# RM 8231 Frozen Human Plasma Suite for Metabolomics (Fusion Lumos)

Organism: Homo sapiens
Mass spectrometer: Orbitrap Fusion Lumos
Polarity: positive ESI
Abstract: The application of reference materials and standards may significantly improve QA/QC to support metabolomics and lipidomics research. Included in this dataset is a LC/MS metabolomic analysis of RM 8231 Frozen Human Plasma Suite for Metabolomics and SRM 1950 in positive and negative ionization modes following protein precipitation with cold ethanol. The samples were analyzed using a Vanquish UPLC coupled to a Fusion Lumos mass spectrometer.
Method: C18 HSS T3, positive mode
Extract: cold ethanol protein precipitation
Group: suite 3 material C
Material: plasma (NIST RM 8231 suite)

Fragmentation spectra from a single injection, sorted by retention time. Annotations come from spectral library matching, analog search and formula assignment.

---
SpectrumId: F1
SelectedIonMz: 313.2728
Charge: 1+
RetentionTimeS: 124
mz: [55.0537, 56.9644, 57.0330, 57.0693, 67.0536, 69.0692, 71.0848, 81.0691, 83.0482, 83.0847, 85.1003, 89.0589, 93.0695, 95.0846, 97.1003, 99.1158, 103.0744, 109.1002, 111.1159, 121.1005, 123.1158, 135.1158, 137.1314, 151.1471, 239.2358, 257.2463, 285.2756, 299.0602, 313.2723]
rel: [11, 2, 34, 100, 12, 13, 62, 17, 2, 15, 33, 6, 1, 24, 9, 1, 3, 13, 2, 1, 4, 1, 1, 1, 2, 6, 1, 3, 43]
The ion is C19H37O3+. Likely class: Glycerolipids. Estimated probability 1.00.
Annotated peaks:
- 313.2723 precursor
- 257.2463 C16H33O2+ (loss of C3H4O)
- 123.1158 C9H15+
- 109.1002 C8H13+
- 97.1003 C7H13+
- 95.0846 C7H11+
- 85.1003 C6H13+
- 83.0847 C6H11+
- 81.0691 C6H9+
- 71.0848 C5H11+
- 69.0692 C5H9+
- 67.0536 C5H7+
- 57.0693 C4H9+
- 57.0330 C3H5O+
- 55.0537 C4H7+

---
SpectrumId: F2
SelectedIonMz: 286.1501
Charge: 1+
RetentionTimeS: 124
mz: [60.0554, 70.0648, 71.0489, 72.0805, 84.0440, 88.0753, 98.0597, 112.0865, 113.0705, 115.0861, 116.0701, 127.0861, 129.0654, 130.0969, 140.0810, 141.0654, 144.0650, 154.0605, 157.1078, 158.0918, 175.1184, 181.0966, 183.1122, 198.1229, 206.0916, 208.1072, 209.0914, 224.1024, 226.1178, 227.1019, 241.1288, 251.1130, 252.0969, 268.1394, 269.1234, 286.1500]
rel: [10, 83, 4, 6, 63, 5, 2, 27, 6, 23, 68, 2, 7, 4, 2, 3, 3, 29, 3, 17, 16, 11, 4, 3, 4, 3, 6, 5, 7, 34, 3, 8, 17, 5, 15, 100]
Likely formula C11H19N5O4 ([M+H]+, ion C11H20N5O4+). Likely class: Carboxylic acids and derivatives. Estimated probability 0.93.
Chance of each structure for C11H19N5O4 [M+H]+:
- 17% NC(N)=NCCCC(NC(=O)C1CCC(=O)N1)C(=O)O
- 83% not listed
Annotated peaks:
- 286.1500 precursor
- 269.1234 C11H17N4O4+ (loss of NH3)
- 268.1394 C11H18N5O3+ (loss of H2O)
- 251.1130 C11H15N4O3+ (loss of H2O + NH3)
- 241.1288 C10H17N4O3+ (loss of CH3NO)
- 227.1019 C10H15N2O4+ (loss of CH5N3)
- 226.1178 C10H16N3O3+ (loss of CH4N2O)
- 224.1024 C10H14N3O3+ (loss of CH6N2O)
- 209.0914 C10H13N2O3+ (loss of CH7N3O)
- 206.0916 C10H12N3O2+ (loss of CH8N2O2)
- 183.1122 C9H15N2O2+
- 181.0966 C9H13N2O2+
- 175.1184 C6H15N4O2+
- 158.0918 C6H12N3O2+
- 154.0605 C6H8N3O2+
- 130.0969 C5H12N3O+
- 129.0654 C5H9N2O2+
- 116.0701 C5H10NO2+
- 115.0861 C5H11N2O+
- 113.0705 C5H9N2O+
- 112.0865 C5H10N3+
- 88.0753 C4H10NO+
- 84.0440 C4H6NO+
- 72.0805 C4H10N+
- 71.0489 C4H7O+
- 70.0648 C4H8N+

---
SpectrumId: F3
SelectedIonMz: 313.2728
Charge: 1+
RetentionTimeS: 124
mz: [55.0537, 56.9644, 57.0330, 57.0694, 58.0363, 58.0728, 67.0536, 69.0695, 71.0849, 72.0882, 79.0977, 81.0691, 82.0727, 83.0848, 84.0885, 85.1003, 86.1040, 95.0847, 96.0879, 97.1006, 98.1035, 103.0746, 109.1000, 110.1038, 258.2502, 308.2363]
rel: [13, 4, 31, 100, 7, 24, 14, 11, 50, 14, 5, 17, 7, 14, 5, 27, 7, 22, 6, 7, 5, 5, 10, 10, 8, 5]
[M+H-H2O]+ of MG 16:0, C19H38O4. Estimated probability 0.90.
Annotated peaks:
- 109.1000 C8H13+
- 103.0746 C5H11O2+
- 97.1006 C7H13+
- 95.0847 C7H11+
- 85.1003 C6H13+
- 83.0848 C6H11+
- 81.0691 C6H9+
- 71.0849 C5H11+
- 69.0695 C5H9+
- 67.0536 C5H7+
- 57.0694 C4H9+
- 57.0330 C3H5O+
- 55.0537 C4H7+

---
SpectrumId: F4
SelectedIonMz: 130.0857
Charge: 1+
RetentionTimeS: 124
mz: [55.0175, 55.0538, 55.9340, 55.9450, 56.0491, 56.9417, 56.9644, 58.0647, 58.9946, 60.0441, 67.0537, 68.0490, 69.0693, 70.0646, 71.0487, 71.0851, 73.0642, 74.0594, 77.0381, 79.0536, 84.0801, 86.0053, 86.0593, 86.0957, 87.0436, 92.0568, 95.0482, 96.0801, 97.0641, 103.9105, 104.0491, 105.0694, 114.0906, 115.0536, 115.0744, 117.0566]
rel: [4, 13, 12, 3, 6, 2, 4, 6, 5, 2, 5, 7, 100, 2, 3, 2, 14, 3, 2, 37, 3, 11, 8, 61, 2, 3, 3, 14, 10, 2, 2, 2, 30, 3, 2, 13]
The ion is C6H12NO2+. Possibly formed in the source. Estimated probability 0.94.
Annotated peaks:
- 86.0957 C5H12N+ (loss of CO2)
- 86.0593 C4H8NO+ (loss of C2H4O)
- 73.0642 C4H9O+ (loss of C2H3NO)
- 69.0693 C5H9+ (loss of CH3NO2)
- 68.0490 C4H6N+ (loss of C2H6O2)
- 67.0537 C5H7+ (loss of CH5NO2)
- 58.0647 C3H8N+ (loss of C3H4O2)
- 56.0491 C3H6N+ (loss of C3H6O2)
- 55.0538 C4H7+ (loss of C2H5NO2)

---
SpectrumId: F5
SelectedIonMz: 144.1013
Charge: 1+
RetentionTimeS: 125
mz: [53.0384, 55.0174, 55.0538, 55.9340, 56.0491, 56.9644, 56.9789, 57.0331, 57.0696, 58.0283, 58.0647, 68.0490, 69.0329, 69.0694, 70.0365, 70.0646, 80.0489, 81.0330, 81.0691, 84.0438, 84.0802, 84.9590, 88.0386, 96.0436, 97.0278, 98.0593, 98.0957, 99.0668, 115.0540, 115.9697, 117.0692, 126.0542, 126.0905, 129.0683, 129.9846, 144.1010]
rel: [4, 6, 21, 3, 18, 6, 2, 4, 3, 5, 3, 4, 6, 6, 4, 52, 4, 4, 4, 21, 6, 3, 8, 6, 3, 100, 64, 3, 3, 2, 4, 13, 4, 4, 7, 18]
The ion is C7H14NO2+. Estimated probability 0.99.
Annotated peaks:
- 144.1010 precursor
- 126.0905 C7H12NO+ (loss of H2O)
- 98.0957 C6H12N+ (loss of CH2O2)
- 98.0593 C5H8NO+ (loss of C2H6O)
- 96.0436 C5H6NO+ (loss of C2H8O)
- 88.0386 C3H6NO2+ (loss of C4H8)
- 84.0802 C5H10N+ (loss of C2H4O2)
- 84.0438 C4H6NO+ (loss of C3H8O)
- 80.0489 C5H6N+ (loss of C2H8O2)
- 70.0646 C4H8N+ (loss of C3H6O2)
- 69.0694 C5H9+ (loss of C2H5NO2)
- 69.0329 C4H5O+ (loss of C3H9NO)
- 68.0490 C4H6N+ (loss of C3H8O2)
- 58.0283 C2H4NO+ (loss of C5H10O)
- 57.0331 C3H5O+ (loss of C4H9NO)
- 56.0491 C3H6N+ (loss of C4H8O2)
- 55.0538 C4H7+ (loss of C3H7NO2)
- 55.0174 C3H3O+ (loss of C4H11NO)

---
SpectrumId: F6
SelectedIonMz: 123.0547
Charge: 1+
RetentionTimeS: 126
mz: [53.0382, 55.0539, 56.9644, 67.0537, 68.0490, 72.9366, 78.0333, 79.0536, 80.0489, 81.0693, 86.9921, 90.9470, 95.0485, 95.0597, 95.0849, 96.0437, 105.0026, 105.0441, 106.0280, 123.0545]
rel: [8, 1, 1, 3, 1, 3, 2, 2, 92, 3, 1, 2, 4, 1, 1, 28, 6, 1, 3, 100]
Nicotinamide, C6H6N2O, [M+H]+, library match (level 2). SMILES NC(=O)c1cccnc1 Alternative with the same formula: Isonicotinamide (NC(=O)c1ccncc1). Belongs to Organoheterocyclic compounds / Pyridines and derivatives.
Annotated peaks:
- 123.0545 precursor
- 106.0280 C6H4NO+ (loss of NH3)
- 105.0441 C6H5N2+ (loss of H2O)
- 96.0437 C5H6NO+ (loss of HCN)
- 80.0489 C5H6N+ (loss of HNCO)
- 78.0333 C5H4N+ (loss of CH3NO)
- 68.0490 C4H6N+ (loss of C2HNO)
- 53.0382 C4H5+ (loss of C2H2N2O)

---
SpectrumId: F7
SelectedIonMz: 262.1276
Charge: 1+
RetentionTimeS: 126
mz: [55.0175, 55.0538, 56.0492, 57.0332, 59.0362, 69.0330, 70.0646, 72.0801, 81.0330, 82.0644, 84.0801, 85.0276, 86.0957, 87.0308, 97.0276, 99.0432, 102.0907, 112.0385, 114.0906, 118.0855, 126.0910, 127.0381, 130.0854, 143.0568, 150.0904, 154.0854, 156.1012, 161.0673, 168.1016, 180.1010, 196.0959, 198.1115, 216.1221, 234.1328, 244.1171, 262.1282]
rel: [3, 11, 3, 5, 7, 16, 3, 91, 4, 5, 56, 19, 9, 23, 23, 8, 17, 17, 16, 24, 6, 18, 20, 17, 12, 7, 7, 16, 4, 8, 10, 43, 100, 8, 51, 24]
The ion is C11H20NO6+. Likely class: Carboxylic acids and derivatives. Estimated probability 1.00.
Chance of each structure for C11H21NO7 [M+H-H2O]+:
- 16% N-(1-Deoxy-1-fructosyl)valine, CC(C)C(NCC1(O)OC(CO)C(O)C1O)C(=O)O
- 10% CC(C)C(NCC(=O)C(O)C(O)C(O)CO)C(=O)O
- 4% N-(1-deoxy-fructopyranos-1-yl)-valine betaine, CC(C)C(NCC1(O)OCC(O)C(O)C1O)C(=O)O
- 70% not listed
Annotated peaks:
- 262.1282 precursor
- 244.1171 C11H18NO5+ (loss of H2O)
- 234.1328 C10H20NO5+ (loss of CO)
- 216.1221 C10H18NO4+ (loss of CH2O2)
- 198.1115 C10H16NO3+ (loss of CH2O2 + H2O)
- 196.0959 C10H14NO3+ (loss of CH6O3)
- 180.1010 C10H14NO2+ (loss of CH6O4)
- 156.1012 C8H14NO2+
- 154.0854 C8H12NO2+
- 150.0904 C9H12NO+
- 130.0854 C6H12NO2+
- 127.0381 C6H7O3+
- 126.0910 C7H12NO+
- 118.0855 C5H12NO2+
- 114.0906 C6H12NO+
- 112.0385 C5H6NO2+
- 102.0907 C5H12NO+
- 99.0432 C5H7O2+
- 97.0276 C5H5O2+
- 86.0957 C5H12N+
- 85.0276 C4H5O2+
- 84.0801 C5H10N+
- 82.0644 C5H8N+
- 81.0330 C5H5O+
- 72.0801 C4H10N+
- 69.0330 C4H5O+
- 57.0332 C3H5O+
- 55.0538 C4H7+

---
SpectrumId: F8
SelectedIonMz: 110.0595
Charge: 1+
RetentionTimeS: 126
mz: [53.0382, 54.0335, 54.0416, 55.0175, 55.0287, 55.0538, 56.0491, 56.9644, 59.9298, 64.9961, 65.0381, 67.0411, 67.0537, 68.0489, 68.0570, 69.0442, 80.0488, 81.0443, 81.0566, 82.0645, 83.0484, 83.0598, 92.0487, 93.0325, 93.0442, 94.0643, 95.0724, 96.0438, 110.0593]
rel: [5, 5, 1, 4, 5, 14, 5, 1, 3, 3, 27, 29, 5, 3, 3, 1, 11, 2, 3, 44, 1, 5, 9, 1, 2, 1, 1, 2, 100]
The ion is C6H8NO+. Possibly formed in the source. Estimated probability 1.00.
Annotated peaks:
- 110.0593 precursor
- 96.0438 C5H6NO+ (loss of CH2)
- 92.0487 C6H6N+ (loss of H2O)
- 82.0645 C5H8N+ (loss of CO)
- 80.0488 C5H6N+ (loss of CH2O)
- 68.0489 C4H6N+ (loss of C2H2O)
- 67.0537 C5H7+ (loss of HNCO)
- 65.0381 C5H5+ (loss of CH3NO)
- 56.0491 C3H6N+ (loss of C3H2O)
- 55.0538 C4H7+ (loss of C2HNO)
- 55.0175 C3H3O+ (loss of C3H5N)
- 54.0335 C3H4N+ (loss of C3H4O)
- 53.0382 C4H5+ (loss of C2H3NO)

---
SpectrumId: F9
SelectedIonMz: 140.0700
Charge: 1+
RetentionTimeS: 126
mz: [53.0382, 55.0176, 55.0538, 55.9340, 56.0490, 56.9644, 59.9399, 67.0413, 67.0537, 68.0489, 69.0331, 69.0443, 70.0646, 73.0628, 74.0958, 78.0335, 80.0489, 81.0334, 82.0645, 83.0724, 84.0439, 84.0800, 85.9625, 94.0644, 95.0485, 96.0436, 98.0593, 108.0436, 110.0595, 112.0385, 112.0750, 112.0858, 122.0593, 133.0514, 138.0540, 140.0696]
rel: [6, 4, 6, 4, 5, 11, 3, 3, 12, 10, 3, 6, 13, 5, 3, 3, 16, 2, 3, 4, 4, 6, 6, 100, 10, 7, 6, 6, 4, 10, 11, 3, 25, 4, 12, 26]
The ion is C7H10NO2+. Estimated probability 1.00.
Chance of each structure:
- 7% deferiprone, Cc1c(O)c(=O)ccn1C as [M+H]+
- 6% 5-(hydroxymethyl)-1-methylpyrrole-2-carbaldehyde, Cn1c(C=O)ccc1CO as [M+H]+
- 3% 1,4-dimethylpyridin-1-ium-2,3-diol, Cc1cc[n+](C)c(O)c1O as [M+H]+
- 84% not listed
Annotated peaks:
- 140.0696 precursor
- 122.0593 C7H8NO+ (loss of H2O)
- 112.0750 C6H10NO+ (loss of CO)
- 112.0385 C5H6NO2+ (loss of C2H4)
- 110.0595 C6H8NO+ (loss of CH2O)
- 108.0436 C6H6NO+ (loss of CH4O)
- 98.0593 C5H8NO+ (loss of C2H2O)
- 96.0436 C5H6NO+ (loss of C2H4O)
- 95.0485 C6H7O+ (loss of CH3NO)
- 94.0644 C6H8N+ (loss of CH2O2)
- 84.0800 C5H10N+ (loss of C2O2)
- 80.0489 C5H6N+ (loss of C2H4O2)
- 70.0646 C4H8N+ (loss of C3H2O2)
- 68.0489 C4H6N+ (loss of C3H4O2)
- 67.0537 C5H7+ (loss of C2H3NO2)
- 56.0490 C3H6N+ (loss of C4H4O2)
- 55.0538 C4H7+ (loss of C3H3NO2)
- 55.0176 C3H3O+ (loss of C4H7NO)
- 53.0382 C4H5+ (loss of C3H5NO2)

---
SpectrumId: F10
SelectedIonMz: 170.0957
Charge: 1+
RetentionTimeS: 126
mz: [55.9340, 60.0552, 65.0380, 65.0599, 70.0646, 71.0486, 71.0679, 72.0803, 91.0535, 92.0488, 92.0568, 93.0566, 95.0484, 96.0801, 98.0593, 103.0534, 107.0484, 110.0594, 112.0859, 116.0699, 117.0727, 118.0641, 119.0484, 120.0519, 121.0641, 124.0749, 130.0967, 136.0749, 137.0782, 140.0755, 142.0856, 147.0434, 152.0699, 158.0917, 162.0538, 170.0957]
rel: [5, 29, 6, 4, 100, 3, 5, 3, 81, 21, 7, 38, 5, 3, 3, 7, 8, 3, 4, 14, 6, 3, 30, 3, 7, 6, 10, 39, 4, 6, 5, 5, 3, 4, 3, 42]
The ion is C12H12N+. Estimated probability 0.94.
Annotated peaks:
- 170.0957 precursor
- 103.0534 C8H7+ (loss of C4H5N)
- 93.0566 C6H7N+•
- 92.0488 C6H6N+ (loss of C6H6)
- 91.0535 C7H7+ (loss of C5H5N)
- 70.0646 C4H8N+
- 65.0380 C5H5+

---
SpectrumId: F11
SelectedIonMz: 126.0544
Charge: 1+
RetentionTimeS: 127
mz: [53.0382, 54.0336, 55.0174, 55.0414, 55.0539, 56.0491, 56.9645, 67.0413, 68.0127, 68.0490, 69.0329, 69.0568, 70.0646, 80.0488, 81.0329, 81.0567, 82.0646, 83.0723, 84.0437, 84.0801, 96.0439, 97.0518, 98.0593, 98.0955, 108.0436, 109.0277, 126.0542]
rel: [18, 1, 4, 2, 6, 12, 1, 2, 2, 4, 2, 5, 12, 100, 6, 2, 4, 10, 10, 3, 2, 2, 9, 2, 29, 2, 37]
Likely formula C6H7NO2 ([M+H]+, ion C6H8NO2+). Estimated probability 0.77.
Chance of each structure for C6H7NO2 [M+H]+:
- 12% 4-Aminocatechol, Nc1ccc(O)c(O)c1
- 4% 4-iminocyclohexa-1,5-diene-1,3-diol, N=C1C=CC(O)=CC1O
- 3% 3-aminobenzene-1,2-diol, Nc1cccc(O)c1O
- 81% not listed
Annotated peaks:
- 126.0542 precursor
- 108.0436 C6H6NO+ (loss of H2O)
- 98.0593 C5H8NO+ (loss of CO)
- 84.0437 C4H6NO+ (loss of C2H2O)
- 82.0646 C5H8N+ (loss of CO2)
- 81.0329 C5H5O+ (loss of CH3NO)
- 80.0488 C5H6N+ (loss of CH2O2)
- 70.0646 C4H8N+ (loss of C2O2)
- 68.0490 C4H6N+ (loss of C2H2O2)
- 56.0491 C3H6N+ (loss of C3H2O2)
- 55.0539 C4H7+ (loss of C2HNO2)
- 55.0174 C3H3O+ (loss of C3H5NO)
- 53.0382 C4H5+ (loss of C2H3NO2)

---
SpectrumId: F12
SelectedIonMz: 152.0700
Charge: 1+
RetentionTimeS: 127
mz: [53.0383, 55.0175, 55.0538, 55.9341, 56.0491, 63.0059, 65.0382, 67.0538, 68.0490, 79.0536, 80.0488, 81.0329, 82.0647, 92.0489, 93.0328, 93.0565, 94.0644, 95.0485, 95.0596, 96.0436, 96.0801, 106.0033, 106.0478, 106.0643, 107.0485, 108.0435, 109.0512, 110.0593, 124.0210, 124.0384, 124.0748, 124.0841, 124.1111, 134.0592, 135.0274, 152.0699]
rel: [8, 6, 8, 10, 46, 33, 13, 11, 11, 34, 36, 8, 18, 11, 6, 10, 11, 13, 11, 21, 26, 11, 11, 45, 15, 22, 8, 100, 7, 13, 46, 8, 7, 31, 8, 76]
The ion is C8H10NO2+. Estimated probability 0.99.
Annotated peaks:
- 152.0699 precursor
- 134.0592 C8H8NO+ (loss of H2O)
- 124.0748 C7H10NO+ (loss of CO)
- 124.0384 C6H6NO2+ (loss of C2H4)
- 110.0593 C6H8NO+ (loss of C2H2O)
- 108.0435 C6H6NO+ (loss of C2H4O)
- 107.0485 C7H7O+ (loss of CH3NO)
- 106.0643 C7H8N+ (loss of CH2O2)
- 96.0801 C6H10N+ (loss of C2O2)
- 96.0436 C5H6NO+ (loss of C3H4O)
- 95.0485 C6H7O+ (loss of C2H3NO)
- 94.0644 C6H8N+ (loss of C2H2O2)
- 93.0565 C6H7N+•
- 93.0328 C6H5O+ (loss of C2H5NO)
- 92.0489 C6H6N+ (loss of C2H4O2)
- 82.0647 C5H8N+ (loss of C3H2O2)
- 81.0329 C5H5O+ (loss of C3H5NO)
- 80.0488 C5H6N+ (loss of C3H4O2)
- 79.0536 C6H7+ (loss of C2H3NO2)
- 68.0490 C4H6N+ (loss of C4H4O2)
- 67.0538 C5H7+ (loss of C3H3NO2)
- 65.0382 C5H5+ (loss of C3H5NO2)
- 56.0491 C3H6N+ (loss of C5H4O2)
- 55.0538 C4H7+ (loss of C4H3NO2)
- 55.0175 C3H3O+ (loss of C5H7NO)
- 53.0383 C4H5+ (loss of C4H5NO2)

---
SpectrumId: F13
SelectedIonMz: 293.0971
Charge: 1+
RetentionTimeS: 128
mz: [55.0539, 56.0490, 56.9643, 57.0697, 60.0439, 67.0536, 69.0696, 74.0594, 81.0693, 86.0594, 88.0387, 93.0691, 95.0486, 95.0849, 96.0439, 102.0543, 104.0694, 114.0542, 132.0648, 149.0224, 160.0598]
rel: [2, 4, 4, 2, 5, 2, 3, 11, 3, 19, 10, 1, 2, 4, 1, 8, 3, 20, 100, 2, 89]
C10H16N2O8, seen as [M+H]+. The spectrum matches EDTA, O=C(O)CN(CCN(CC(=O)O)CC(=O)O)CC(=O)O (MSI level 2). Class: Organic acids and derivatives > Carboxylic acids and derivatives.
Annotated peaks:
- 160.0598 C6H10NO4+ (*CCN(CC(=O)O)CC(=O)O)
- 132.0648 C5H10NO3+
- 114.0542 C5H8NO2+
- 104.0694 C4H10NO2+
- 102.0543 C4H8NO2+
- 88.0387 C3H6NO2+
- 86.0594 C4H8NO+
- 74.0594 C3H8NO+
- 60.0439 C2H6NO+
- 56.0490 C3H6N+

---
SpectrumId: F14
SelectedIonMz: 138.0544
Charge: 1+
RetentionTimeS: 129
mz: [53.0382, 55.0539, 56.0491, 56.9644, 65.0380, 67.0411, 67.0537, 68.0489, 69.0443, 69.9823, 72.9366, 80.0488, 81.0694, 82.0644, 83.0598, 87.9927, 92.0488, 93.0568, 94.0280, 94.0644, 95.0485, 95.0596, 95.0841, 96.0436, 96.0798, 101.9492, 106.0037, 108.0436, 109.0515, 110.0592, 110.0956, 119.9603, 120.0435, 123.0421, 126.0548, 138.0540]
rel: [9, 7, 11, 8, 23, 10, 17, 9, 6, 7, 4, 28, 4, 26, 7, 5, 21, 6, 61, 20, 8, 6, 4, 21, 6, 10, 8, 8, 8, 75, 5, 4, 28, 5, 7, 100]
The ion is C7H8NO2+. Estimated probability 1.00.
Annotated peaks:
- 138.0540 precursor
- 120.0435 C7H6NO+ (loss of H2O)
- 110.0592 C6H8NO+ (loss of CO)
- 109.0515 C6H7NO+•
- 108.0436 C6H6NO+ (loss of CH2O)
- 96.0436 C5H6NO+ (loss of C2H2O)
- 95.0485 C6H7O+ (loss of HNCO)
- 94.0644 C6H8N+ (loss of CO2)
- 94.0280 C5H4NO+ (loss of C2H4O)
- 92.0488 C6H6N+ (loss of CH2O2)
- 82.0644 C5H8N+ (loss of C2O2)
- 80.0488 C5H6N+ (loss of C2H2O2)
- 68.0489 C4H6N+ (loss of C3H2O2)
- 67.0537 C5H7+ (loss of C2HNO2)
- 65.0380 C5H5+ (loss of C2H3NO2)
- 56.0491 C3H6N+ (loss of C4H2O2)
- 55.0539 C4H7+ (loss of C3HNO2)
- 53.0382 C4H5+ (loss of C3H3NO2)

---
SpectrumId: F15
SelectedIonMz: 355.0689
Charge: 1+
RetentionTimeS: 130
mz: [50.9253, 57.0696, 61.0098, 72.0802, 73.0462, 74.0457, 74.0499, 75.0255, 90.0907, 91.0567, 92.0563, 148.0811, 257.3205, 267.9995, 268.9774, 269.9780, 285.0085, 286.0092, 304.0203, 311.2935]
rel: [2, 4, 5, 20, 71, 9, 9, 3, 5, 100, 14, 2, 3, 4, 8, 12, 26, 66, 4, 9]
No annotation.

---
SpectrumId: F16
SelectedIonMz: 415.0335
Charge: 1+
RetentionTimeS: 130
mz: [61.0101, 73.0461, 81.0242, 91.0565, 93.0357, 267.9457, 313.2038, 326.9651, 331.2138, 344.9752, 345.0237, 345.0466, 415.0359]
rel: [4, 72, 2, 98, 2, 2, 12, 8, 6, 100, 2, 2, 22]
Not annotated.

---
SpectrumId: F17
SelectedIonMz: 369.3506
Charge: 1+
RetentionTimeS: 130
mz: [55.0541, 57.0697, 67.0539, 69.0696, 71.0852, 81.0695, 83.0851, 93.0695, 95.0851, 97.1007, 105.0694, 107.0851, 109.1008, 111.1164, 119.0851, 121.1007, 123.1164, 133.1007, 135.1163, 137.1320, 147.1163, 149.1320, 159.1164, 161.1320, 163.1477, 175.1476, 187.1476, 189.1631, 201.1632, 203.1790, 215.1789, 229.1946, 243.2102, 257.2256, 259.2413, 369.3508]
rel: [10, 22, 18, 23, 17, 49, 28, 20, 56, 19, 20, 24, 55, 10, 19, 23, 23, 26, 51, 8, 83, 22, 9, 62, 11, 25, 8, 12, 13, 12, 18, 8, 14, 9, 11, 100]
The ion is C27H45+. Likely class: Steroids and steroid derivatives. Estimated probability 1.00.
Chance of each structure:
- 18% Cholestan-3-One, CC(C)CCCC(C)C1CCC2C3CCC4CC(=O)CCC4(C)C3CCC12C as [M+H-H2O]+
- 7% 5-beta-cholestan-3-beta,6-beta-diol, CC(C)CCCC(C)C1CCC2C3CC(O)C4CC(O)CCC4(C)C3CCC12C as [M+H-2H2O]+
- 6% 5beta-cholestane-3alpha,7alpha-diol, CC(C)CCCC(C)C1CCC2C3C(O)CC4CC(O)CCC4(C)C3CCC12C as [M+H-2H2O]+
- 6% 5alpha-Hydroxycholesterol, CC(C)CCCC(C)C1CCC2C3CCC4(O)CC(O)CCC4(C)C3CCC12C as [M+H-2H2O]+
- 5% CC(C)CCCC(C)C1CCC2C3CCC4CC(O)CC(O)C4(C)C3CCC12C as [M+H-2H2O]+
- 58% not listed
Annotated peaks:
- 369.3508 precursor
- 259.2413 C19H31+
- 257.2256 C19H29+
- 215.1789 C16H23+
- 203.1790 C15H23+
- 201.1632 C15H21+
- 189.1631 C14H21+
- 187.1476 C14H19+
- 175.1476 C13H19+
- 163.1477 C12H19+
- 161.1320 C12H17+
- 159.1164 C12H15+
- 149.1320 C11H17+
- 147.1163 C11H15+
- 137.1320 C10H17+
- 135.1163 C10H15+
- 133.1007 C10H13+
- 123.1164 C9H15+
- 121.1007 C9H13+
- 119.0851 C9H11+
- 111.1164 C8H15+
- 109.1008 C8H13+
- 107.0851 C8H11+
- 105.0694 C8H9+
- 97.1007 C7H13+
- 95.0851 C7H11+
- 93.0695 C7H9+
- 83.0851 C6H11+
- 81.0695 C6H9+
- 71.0852 C5H11+
- 69.0696 C5H9+
- 67.0539 C5H7+
- 57.0697 C4H9+
- 55.0541 C4H7+

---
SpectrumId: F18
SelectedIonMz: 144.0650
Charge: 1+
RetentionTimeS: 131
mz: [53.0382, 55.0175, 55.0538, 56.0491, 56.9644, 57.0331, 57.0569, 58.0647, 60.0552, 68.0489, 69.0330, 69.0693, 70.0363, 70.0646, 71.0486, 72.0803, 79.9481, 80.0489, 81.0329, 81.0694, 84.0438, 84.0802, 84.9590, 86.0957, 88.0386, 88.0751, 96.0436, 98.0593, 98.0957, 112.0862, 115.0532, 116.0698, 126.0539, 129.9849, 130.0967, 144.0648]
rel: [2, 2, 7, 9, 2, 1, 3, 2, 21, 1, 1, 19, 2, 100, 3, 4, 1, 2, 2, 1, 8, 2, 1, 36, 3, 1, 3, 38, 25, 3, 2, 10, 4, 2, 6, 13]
The ion is C6H10NO3+. Estimated probability 0.98.
Annotated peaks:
- 144.0648 precursor
- 126.0539 C6H8NO2+ (loss of H2O)
- 116.0698 C5H10NO2+ (loss of CO)
- 98.0593 C5H8NO+ (loss of CH2O2)
- 84.0438 C4H6NO+ (loss of C2H4O2)
- 72.0803 C4H10N+ (loss of C2O3)
- 70.0646 C4H8N+ (loss of C2H2O3)
- 69.0693 C5H9+ (loss of CHNO3)
- 56.0491 C3H6N+ (loss of C3H4O3)
- 55.0538 C4H7+ (loss of C2H3NO3)
